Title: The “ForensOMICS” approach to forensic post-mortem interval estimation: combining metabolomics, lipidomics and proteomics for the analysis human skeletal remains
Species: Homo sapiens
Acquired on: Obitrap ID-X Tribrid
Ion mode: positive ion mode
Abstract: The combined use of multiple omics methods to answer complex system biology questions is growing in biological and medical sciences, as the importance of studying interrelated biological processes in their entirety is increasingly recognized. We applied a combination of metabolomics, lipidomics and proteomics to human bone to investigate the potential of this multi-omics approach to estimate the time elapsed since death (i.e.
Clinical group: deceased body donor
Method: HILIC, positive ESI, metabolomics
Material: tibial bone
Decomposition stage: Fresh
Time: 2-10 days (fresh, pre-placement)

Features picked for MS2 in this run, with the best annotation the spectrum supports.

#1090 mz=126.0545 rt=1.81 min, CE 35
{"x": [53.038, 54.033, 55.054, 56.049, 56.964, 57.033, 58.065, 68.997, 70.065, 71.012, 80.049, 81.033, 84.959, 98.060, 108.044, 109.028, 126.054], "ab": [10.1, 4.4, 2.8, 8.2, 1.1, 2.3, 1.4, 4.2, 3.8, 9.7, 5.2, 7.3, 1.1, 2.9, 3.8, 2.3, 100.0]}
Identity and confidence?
Main product ions: 81.033 C5H5O+, 71.012 C3H3O2+, 56.049 C3H6N+, 53.038 C4H5+. Ion formula C6H8NO2+; adduct and structure open. Estimated probability 1.00.

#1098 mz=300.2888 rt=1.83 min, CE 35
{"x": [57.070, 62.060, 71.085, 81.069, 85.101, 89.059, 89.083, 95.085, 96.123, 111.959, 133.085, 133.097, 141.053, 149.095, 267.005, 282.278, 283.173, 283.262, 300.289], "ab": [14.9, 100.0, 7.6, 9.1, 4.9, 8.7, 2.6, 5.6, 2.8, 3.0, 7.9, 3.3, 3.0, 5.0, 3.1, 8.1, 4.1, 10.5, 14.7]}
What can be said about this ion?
Fragments: 283.262 C18H35O2+, 282.278 C18H36NO+, 81.069 C6H9+, 71.085 C5H11+, 62.060 C2H8NO+, 57.070 C4H9+. Neutral formula C18H37NO2 ([M+H]+); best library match Palmitoylethanolamide, SMILES CCCCCCCCCCCCCCCC(=O)NCCO. Branching and double-bond position are not determined by this spectrum. Belongs to Organic acids and derivatives / Carboximidic acids and derivatives.

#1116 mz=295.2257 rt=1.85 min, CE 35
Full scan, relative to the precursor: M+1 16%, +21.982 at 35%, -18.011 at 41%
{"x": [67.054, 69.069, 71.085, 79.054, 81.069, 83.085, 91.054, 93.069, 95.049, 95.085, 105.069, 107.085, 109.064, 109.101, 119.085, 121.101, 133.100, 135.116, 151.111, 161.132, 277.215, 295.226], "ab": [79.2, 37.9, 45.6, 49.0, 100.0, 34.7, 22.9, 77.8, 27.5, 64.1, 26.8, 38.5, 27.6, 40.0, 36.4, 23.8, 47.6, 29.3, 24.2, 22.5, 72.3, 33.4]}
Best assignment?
Peaks explained: 93.069 C7H9+, 81.069 C6H9+, 67.054 C5H7+. Ion formula C18H31O3+; adduct and structure open. Likely class: Fatty Acyls. Estimated probability 1.00.

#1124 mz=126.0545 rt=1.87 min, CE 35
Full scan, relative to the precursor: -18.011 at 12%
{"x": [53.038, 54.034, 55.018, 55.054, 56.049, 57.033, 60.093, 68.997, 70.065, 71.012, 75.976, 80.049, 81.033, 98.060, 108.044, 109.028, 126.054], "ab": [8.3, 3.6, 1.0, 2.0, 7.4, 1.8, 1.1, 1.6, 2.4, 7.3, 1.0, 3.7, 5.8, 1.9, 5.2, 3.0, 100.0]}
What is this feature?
Fragments: 108.044 C6H6NO+, 81.033 C5H5O+, 80.049 C5H6N+, 71.012 C3H3O2+, 56.049 C3H6N+, 53.038 C4H5+. Likely formula C6H7NO2 ([M+H]+, ion C6H8NO2+). Estimated probability 0.99.
Ranked candidates for C6H7NO2 [M+H]+: 2-methyl-4H-1,4-oxazepin-5-one, CC1=CNC(=O)C=CO1, p=6% | Cc1occc(=O)c1N (in silico), p=4% | Cc1c(N)occc1=O (in silico), p=3% | none of these, p=87%

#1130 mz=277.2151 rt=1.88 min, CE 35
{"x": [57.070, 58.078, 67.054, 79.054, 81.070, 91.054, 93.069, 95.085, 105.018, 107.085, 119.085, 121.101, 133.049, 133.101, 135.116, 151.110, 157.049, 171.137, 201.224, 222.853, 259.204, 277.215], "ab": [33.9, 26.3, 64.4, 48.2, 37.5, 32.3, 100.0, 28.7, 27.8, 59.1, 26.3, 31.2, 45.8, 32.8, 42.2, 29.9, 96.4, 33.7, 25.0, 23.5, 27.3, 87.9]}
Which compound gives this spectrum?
Fragment formulas: 93.069 C7H9+, 67.054 C5H7+. Ion formula C18H29O2+; adduct and structure open. Estimated probability 1.00.

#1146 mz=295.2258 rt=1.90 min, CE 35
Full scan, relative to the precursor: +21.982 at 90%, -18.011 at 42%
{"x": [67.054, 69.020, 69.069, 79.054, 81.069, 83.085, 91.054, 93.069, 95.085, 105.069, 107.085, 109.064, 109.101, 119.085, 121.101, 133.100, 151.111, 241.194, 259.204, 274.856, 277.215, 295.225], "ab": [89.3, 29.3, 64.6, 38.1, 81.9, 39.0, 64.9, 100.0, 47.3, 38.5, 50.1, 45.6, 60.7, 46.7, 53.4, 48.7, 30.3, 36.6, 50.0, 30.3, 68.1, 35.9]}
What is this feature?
Fragments: 277.215 C18H29O2+, 93.069 C7H9+, 91.054 C7H7+, 81.069 C6H9+, 69.069 C5H9+, 67.054 C5H7+. Ion formula C18H31O3+; adduct and structure open. Estimated probability 1.00.

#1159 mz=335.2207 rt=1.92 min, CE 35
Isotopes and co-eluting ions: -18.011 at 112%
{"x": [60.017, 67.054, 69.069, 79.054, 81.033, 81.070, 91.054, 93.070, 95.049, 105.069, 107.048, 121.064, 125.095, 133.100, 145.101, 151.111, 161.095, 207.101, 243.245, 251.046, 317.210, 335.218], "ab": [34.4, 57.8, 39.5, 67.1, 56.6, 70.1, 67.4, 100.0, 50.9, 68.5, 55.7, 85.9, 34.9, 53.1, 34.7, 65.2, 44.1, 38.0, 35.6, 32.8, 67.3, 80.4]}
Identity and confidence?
Fragment formulas: 121.064 C8H9O+, 93.070 C7H9+, 81.070 C6H9+. Ion formula C20H31O4+; adduct and structure open. Estimated probability 0.99.

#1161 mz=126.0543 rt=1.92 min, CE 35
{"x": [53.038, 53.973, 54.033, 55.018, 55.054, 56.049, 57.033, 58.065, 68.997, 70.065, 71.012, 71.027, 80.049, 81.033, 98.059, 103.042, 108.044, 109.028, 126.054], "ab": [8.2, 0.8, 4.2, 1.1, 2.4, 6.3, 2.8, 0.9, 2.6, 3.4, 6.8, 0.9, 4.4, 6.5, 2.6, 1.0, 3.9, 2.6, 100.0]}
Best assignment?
Likely formula C6H7NO2 ([M+H]+, ion C6H8NO2+). Estimated probability 0.99.
Ranked candidates for C6H7NO2 [M+H]+: 2-methyl-4H-1,4-oxazepin-5-one, CC1=CNC(=O)C=CO1, p=6% | Cc1occc(=O)c1N (in silico), p=4% | Cc1c(N)occc1=O (in silico), p=3% | none of these, p=87%

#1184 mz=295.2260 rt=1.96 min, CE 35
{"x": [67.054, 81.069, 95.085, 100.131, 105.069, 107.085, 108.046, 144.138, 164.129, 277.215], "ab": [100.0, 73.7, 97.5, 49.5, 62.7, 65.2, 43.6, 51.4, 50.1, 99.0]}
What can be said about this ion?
Fragment formulas: 277.215 C18H29O2+, 67.054 C5H7+. Ion formula C18H31O3+; adduct and structure open. Estimated probability 1.00.

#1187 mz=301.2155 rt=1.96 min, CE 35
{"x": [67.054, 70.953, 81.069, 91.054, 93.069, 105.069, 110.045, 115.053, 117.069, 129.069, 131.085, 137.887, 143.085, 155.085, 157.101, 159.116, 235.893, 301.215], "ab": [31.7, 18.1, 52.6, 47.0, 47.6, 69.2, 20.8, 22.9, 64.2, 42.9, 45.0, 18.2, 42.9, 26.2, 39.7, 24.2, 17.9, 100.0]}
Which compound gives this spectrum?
Fragment formulas: 117.069 C9H9+, 105.069 C8H9+. Ion formula C20H29O2+; adduct and structure open. Estimated probability 0.98.

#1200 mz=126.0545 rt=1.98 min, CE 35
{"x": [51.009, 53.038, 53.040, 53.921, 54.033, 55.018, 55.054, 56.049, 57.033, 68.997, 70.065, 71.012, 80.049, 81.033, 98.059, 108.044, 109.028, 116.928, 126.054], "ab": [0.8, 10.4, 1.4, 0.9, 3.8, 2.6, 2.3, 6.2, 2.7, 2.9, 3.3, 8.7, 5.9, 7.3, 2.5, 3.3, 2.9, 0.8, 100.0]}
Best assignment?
Assigned ions: 81.033 C5H5O+, 80.049 C5H6N+, 71.012 C3H3O2+, 56.049 C3H6N+, 54.033 C3H4N+, 53.038 C4H5+. Likely formula C6H7NO2 ([M+H]+, ion C6H8NO2+). Estimated probability 0.99.
Ranked candidates for C6H7NO2 [M+H]+: 2-methyl-4H-1,4-oxazepin-5-one, CC1=CNC(=O)C=CO1, p=6% | Cc1occc(=O)c1N (in silico), p=4% | Cc1c(N)occc1=O (in silico), p=3% | none of these, p=87%

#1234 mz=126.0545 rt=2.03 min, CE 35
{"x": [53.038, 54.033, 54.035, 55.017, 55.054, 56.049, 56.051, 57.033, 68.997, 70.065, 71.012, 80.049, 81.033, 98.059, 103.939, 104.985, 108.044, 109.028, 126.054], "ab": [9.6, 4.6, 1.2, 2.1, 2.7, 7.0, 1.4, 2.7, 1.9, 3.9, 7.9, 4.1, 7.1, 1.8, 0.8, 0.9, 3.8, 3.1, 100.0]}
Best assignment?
Main product ions: 81.033 C5H5O+, 71.012 C3H3O2+, 56.049 C3H6N+, 53.038 C4H5+. Likely formula C6H7NO2 ([M+H]+, ion C6H8NO2+). Estimated probability 0.99.
Ranked candidates for C6H7NO2 [M+H]+: 2-methyl-4H-1,4-oxazepin-5-one, CC1=CNC(=O)C=CO1, p=6% | Cc1occc(=O)c1N (in silico), p=4% | Cc1c(N)occc1=O (in silico), p=3% | none of these, p=87%
